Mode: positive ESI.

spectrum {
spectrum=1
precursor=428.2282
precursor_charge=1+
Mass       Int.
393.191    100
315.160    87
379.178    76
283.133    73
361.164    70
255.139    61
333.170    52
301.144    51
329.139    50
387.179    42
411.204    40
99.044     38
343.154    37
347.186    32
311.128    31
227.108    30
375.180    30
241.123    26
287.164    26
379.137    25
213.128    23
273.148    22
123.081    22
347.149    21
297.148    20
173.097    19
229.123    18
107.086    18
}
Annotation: Ion C21H34NO8+, likely [M+NH4]+ of C21H30O8; structure open. (p = 0.97). Eluted at 505 s.
Peak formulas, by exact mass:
  m/z 99.044 C5H7O2+
  m/z 107.086 C8H11+
  m/z 123.081 C8H11O+
  m/z 173.097 C12H13O+
  m/z 213.128 C15H17O+
  m/z 229.123 C15H17O2+
  m/z 283.133 C18H19O3+
  m/z 287.164 C18H23O3+
  m/z 297.148 C19H21O3+
  m/z 301.144 C18H21O4+
  m/z 311.128 C19H19O4+
  m/z 315.160 C19H23O4+
  m/z 329.139 C19H21O5+
  m/z 333.170 C19H25O5+
  m/z 343.154 C20H23O5+
  m/z 347.149 C19H23O6+
  m/z 347.186 C20H27O5+
  m/z 361.164 C20H25O6+
  m/z 375.180 C21H27O6+
  m/z 393.191 C21H29O7+

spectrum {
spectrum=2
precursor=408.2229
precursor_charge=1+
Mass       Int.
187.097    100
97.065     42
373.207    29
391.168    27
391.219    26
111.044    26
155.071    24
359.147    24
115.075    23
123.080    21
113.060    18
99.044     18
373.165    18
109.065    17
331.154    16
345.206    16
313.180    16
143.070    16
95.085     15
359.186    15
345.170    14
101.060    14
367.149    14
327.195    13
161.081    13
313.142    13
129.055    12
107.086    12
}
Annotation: Composition C18H34NO9+; not identified further. (p = 0.98). Eluted at 512 s.
Peak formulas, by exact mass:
  m/z 95.085 C7H11+
  m/z 97.065 C6H9O+
  m/z 99.044 C5H7O2+
  m/z 101.060 C5H9O2+
  m/z 107.086 C8H11+
  m/z 109.065 C7H9O+
  m/z 111.044 C6H7O2+
  m/z 113.060 C6H9O2+
  m/z 115.075 C6H11O2+
  m/z 123.080 C8H11O+
  m/z 129.055 C6H9O3+
  m/z 143.070 C7H11O3+
  m/z 155.071 C8H11O3+
  m/z 161.081 C7H13O4+
  m/z 187.097 C9H15O4+

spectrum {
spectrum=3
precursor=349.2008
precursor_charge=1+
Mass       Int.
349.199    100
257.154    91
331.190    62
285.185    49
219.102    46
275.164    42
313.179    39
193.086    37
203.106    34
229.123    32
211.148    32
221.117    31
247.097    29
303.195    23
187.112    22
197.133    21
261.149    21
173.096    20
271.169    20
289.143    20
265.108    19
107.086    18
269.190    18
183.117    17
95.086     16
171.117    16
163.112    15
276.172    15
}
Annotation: Composition C20H29O5+; not identified further. (p = 1.00). Eluted at 533 s.
Peak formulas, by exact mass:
  m/z 95.086 C7H11+
  m/z 107.086 C8H11+
  m/z 163.112 C11H15O+
  m/z 171.117 C13H15+
  m/z 173.096 C12H13O+
  m/z 183.117 C14H15+
  m/z 187.112 C13H15O+
  m/z 193.086 C11H13O3+
  m/z 197.133 C15H17+
  m/z 203.106 C13H15O2+
  m/z 211.148 C16H19+
  m/z 219.102 C13H15O3+
  m/z 221.117 C13H17O3+
  m/z 229.123 C15H17O2+
  m/z 247.097 C14H15O4+
  m/z 257.154 C17H21O2+
  m/z 261.149 C16H21O3+
  m/z 265.108 C14H17O5+
  m/z 269.190 C19H25O+
  m/z 271.169 C18H23O2+
  m/z 275.164 C17H23O3+
  m/z 276.172 C17H24O3+•
  m/z 285.185 C19H25O2+
  m/z 303.195 C19H27O3+
  m/z 313.179 C20H25O3+
  m/z 331.190 C20H27O4+
  m/z 349.199 C20H29O5+ (precursor)

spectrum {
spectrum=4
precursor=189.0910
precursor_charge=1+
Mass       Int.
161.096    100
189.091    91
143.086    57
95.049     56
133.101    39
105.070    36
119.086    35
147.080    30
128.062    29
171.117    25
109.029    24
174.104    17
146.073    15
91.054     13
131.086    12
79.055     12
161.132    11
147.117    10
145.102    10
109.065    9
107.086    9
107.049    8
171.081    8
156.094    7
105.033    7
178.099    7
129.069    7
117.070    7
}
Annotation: Composition C12H13O2+; not identified further. (p = 1.00). Eluted at 547 s.
Peak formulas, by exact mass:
  m/z 79.055 C6H7+
  m/z 91.054 C7H7+
  m/z 95.049 C6H7O+
  m/z 105.033 C7H5O+
  m/z 105.070 C8H9+
  m/z 107.049 C7H7O+
  m/z 107.086 C8H11+
  m/z 109.029 C6H5O2+
  m/z 109.065 C7H9O+
  m/z 117.070 C9H9+
  m/z 119.086 C9H11+
  m/z 128.062 C10H8+•
  m/z 129.069 C10H9+
  m/z 131.086 C10H11+
  m/z 133.101 C10H13+
  m/z 143.086 C11H11+
  m/z 145.102 C11H13+
  m/z 146.073 C10H10O+•
  m/z 147.080 C10H11O+
  m/z 161.096 C11H13O+
  m/z 171.081 C12H11O+
  m/z 189.091 C12H13O2+ (precursor)

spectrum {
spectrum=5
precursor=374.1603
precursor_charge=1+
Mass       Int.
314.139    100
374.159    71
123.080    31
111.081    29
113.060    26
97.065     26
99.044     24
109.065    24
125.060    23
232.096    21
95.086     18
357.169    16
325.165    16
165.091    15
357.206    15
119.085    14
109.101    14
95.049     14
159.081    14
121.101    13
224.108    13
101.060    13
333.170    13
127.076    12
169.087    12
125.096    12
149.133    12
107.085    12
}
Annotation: Ion formula probably C20H24NO6+. (p = 0.81). Eluted at 548 s.
Peak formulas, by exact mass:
  m/z 95.049 C6H7O+
  m/z 95.086 C7H11+
  m/z 97.065 C6H9O+
  m/z 99.044 C5H7O2+
  m/z 101.060 C5H9O2+
  m/z 107.085 C8H11+
  m/z 109.065 C7H9O+
  m/z 109.101 C8H13+
  m/z 111.081 C7H11O+
  m/z 113.060 C6H9O2+
  m/z 119.085 C9H11+
  m/z 121.101 C9H13+
  m/z 123.080 C8H11O+
  m/z 125.060 C7H9O2+
  m/z 125.096 C8H13O+
  m/z 127.076 C7H11O2+
  m/z 149.133 C11H17+
  m/z 159.081 C11H11O+
  m/z 165.091 C10H13O2+
  m/z 169.087 C9H13O3+
  m/z 224.108 C15H14NO+
  m/z 232.096 C13H14NO3+
  m/z 314.139 C18H20NO4+
  m/z 374.159 C20H24NO6+ (precursor)

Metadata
Source given for the study: environmental samples
MS platform: Q Exactive
Study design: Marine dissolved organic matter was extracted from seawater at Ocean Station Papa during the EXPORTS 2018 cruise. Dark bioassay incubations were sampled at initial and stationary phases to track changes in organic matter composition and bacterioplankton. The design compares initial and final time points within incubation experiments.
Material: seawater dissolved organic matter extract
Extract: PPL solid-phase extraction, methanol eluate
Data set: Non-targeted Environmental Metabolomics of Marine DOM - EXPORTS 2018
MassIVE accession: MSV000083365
